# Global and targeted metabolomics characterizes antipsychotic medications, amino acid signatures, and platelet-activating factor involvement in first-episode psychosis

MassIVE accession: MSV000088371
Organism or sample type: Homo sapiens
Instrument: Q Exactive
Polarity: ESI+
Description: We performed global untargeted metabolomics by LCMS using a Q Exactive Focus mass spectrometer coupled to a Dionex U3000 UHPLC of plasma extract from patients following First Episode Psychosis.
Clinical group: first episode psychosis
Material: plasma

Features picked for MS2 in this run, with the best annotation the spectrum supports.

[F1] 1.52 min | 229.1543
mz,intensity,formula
56.9651,48,
58.0654,214,C3H8N+
60.0810,98,C3H10N+
70.0652,999,C4H8N+
95.0490,67,C6H7O+
96.0807,55,C6H10N+
114.0549,57,C5H8NO2+
142.0863,286,C7H12NO2+ (loss of C4H9NO)
229.1544,981,precursor
Annotation: Composition C11H21N2O3+; not identified further.
Possible structures for C11H20N2O3 [M]+ (probability): Tmap, CC(C(=O)N1CCCC1C(=O)[O-])[N+](C)(C)C: 30%; not listed: 70%

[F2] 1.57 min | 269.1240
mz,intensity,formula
55.0181,68,C3H3O+
56.0498,101,C3H6N+
56.9650,57,
72.0444,157,C3H6NO+
83.0602,59,C4H7N2+ (*Cc1cnc[nH]1)
102.0550,56,
110.0712,999,C5H8N3+ histidine immonium
156.0767,479,C6H10N3O2+ (*NC(Cc1cnc[nH]1)C(=O)O)
223.1193,69,C10H15N4O2+ (loss of CH2O2)
269.1243,329,precursor
Annotation: Neutral formula C11H16N4O4 ([M+H]+); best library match N-Acetyl-L-carnosine, SMILES CC(=O)NCCC(=O)NC(Cc1cnc[nH]1)C(=O)O.

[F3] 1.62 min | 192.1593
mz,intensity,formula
53.0025,85,
56.0498,159,C3H6N+
56.9651,318,
59.0494,410,C3H7O+
70.0652,140,C4H8N+
84.9596,85,
98.0963,379,C6H12N+ (loss of C3H10O3)
156.1380,78,C9H18NO+ (loss of 2 H2O)
174.1487,425,C9H20NO2+ (loss of H2O)
192.1593,999,precursor
Annotation: Formula C9H21NO3, ion [M+H]+. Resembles Triisopropanolamine (OC(C)CN(CC(C)O)CC(C)O) but not peak for peak; possibly an isomer.

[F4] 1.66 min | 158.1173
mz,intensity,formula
50.0155,435,C4H2+•
51.0233,372,C4H3+
53.0389,453,C4H5+
70.0651,108,C4H8N+ (loss of C4H8O2)
77.0387,121,C6H5+ (loss of C2H11NO2)
95.0491,999,C6H7O+ (loss of C2H9NO)
98.0964,838,C6H12N+ (loss of C2H4O2)
105.0446,154,
141.0003,331,
158.1175,705,precursor
Annotation: Composition C8H16NO2+; not identified further.

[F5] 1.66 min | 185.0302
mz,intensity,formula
55.0545,123,
56.9651,166,
57.0701,49,
69.0698,64,
69.9925,188,C2NO2+
71.0239,334,C2H3N2O+
72.9371,53,
114.0298,202,C3H4N3O2+ (loss of C2HNO2)
142.0248,999,C4H4N3O3+ (loss of HNCO)
185.0307,52,precursor
Annotation: C5H5N4O4+; most likely C5H4N4O4 as [M+H]+. No structure assigned.
Possible structures for C5H4N4O4 [M+H]+ (probability): 5-Hydroxyisourate, O=C1N=C(O)C2(O)NC(O)=NC2=N1: 15%; 4-hydroxy-3,9-dihydropurine-2,6,8-trione, O=C1N=C2C(=O)NC(=O)NC2(O)N1: 8%; 7-hydroxy-3,9-dihydropurine-2,6,8-trione, O=c1[nH]c(=O)c2c([nH]1)[nH]c(=O)n2O: 7%; 1,3,6,8-Tetraazaspiro[4.4]nonane-2,4,7,9-tetrone, O=C1NC(=O)C2(N1)NC(=O)NC2=O: 5%; NC(=O)N=C1C(=O)NC(=O)NC1=O (in silico): 5%; not listed: 60%

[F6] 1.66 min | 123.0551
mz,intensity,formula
50.0155,79,C4H2+•
51.0233,45,C4H3+ (loss of C2H4N2O)
52.0185,37,C3H2N+ (loss of C3H5NO)
53.0389,250,C4H5+ (loss of C2H2N2O)
56.9651,127,
79.0539,22,
80.0494,531,C5H6N+ (loss of HNCO)
81.0528,33,
96.0444,171,C5H6NO+ (loss of HCN)
123.0552,999,precursor
Annotation: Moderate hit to Nicotinamide, NC(=O)c1cccnc1; C6H6N2O as [M+H]+. The formula is firmer than the structure.

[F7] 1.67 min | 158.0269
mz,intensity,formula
50.0155,446,C4H2+•
51.0233,337,C4H3+
53.0389,539,C4H5+
77.0386,134,C6H5+ (loss of H3NO2S)
95.0491,999,C6H7O+ (loss of HNOS)
97.0074,158,
98.0964,421,
105.0445,199,
125.0025,106,
141.0004,328,
Annotation: [M+H]+ of C6H7NO2S. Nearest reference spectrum Benzenesulfonamide, NS(=O)(=O)c1ccccc1; the fit is partial, so an isomer is as likely.

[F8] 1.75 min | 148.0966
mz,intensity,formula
56.0498,999,C3H6N+ (loss of C3H8O3)
56.9651,694,
58.0654,777,C3H8N+ (loss of C3H6O3)
65.0387,304,C5H5+ (loss of CH9NO3)
74.0600,335,C3H8NO+ (loss of C3H6O2)
84.0443,361,C4H6NO+ (loss of C2H8O2)
91.0541,411,
97.0076,625,
102.0549,622,C4H8NO2+ (loss of C2H6O)
102.0914,679,C5H12NO+ (loss of CH2O2)
Annotation: Composition C6H14NO3+; not identified further.

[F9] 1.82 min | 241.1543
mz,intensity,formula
56.9652,43,
58.0654,693,C3H8N+
70.0654,41,C4H8N+
84.0806,173,C5H10N+
111.9535,31,
128.1072,33,C7H14NO+
241.1546,999,precursor
Annotation: Composition C12H21N2O3+; not identified further.
Possible structures (probability): N,N-dimethyl-prolyl-proline, C[N+]1(C)CCCC1C(=O)N1CCCC1C(=O)O as [M]+: 30%; CN(C)CCC=CC(=O)N1CCCC1C(=O)O as [M+H]+ (in silico): 3%; not listed: 67%

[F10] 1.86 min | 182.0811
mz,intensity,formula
50.0155,145,
51.0233,195,
72.9371,114,
91.0542,999,C7H7+ (loss of C2H5NO3)
95.0491,438,C6H7O+ (loss of C3H5NO2)
119.0492,253,C8H7O+ (loss of CH5NO2)
123.0439,290,C7H7O2+ (loss of C2H5NO)
136.0757,782,C8H10NO+ (loss of CH2O2)
147.0440,123,C9H7O2+ (loss of H2O + NH3)
165.0546,421,C9H9O3+ (loss of NH3)
Annotation: [M+H]+ of C9H11NO3. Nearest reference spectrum Tyrosine, NC(Cc1ccc(O)cc1)C(=O)O; the fit is partial, so an isomer is as likely.

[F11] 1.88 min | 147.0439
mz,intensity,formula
50.0155,129,C4H2+•
53.0026,224,C3HO+ (loss of C6H6O)
56.9651,348,
65.0387,726,C5H5+ (loss of C4H2O2)
84.0444,104,
91.0542,999,C7H7+ (loss of C2O2)
97.0077,217,
119.0491,942,C8H7O+ (loss of CO)
120.0529,56,
147.0438,330,precursor
Annotation: Composition C9H7O2+; not identified further.

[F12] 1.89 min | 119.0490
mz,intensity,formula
51.0233,114,C4H3+ (loss of C4H4O)
53.0026,179,C3HO+ (loss of C5H6)
58.0654,255,
65.0387,595,C5H5+ (loss of C3H2O)
72.0808,243,
91.0542,999,C7H7+ (loss of CO)
92.0577,98,
95.0490,94,
97.0076,260,
119.0492,398,precursor
Annotation: Composition C8H7O+; not identified further. May be an in-source fragment.
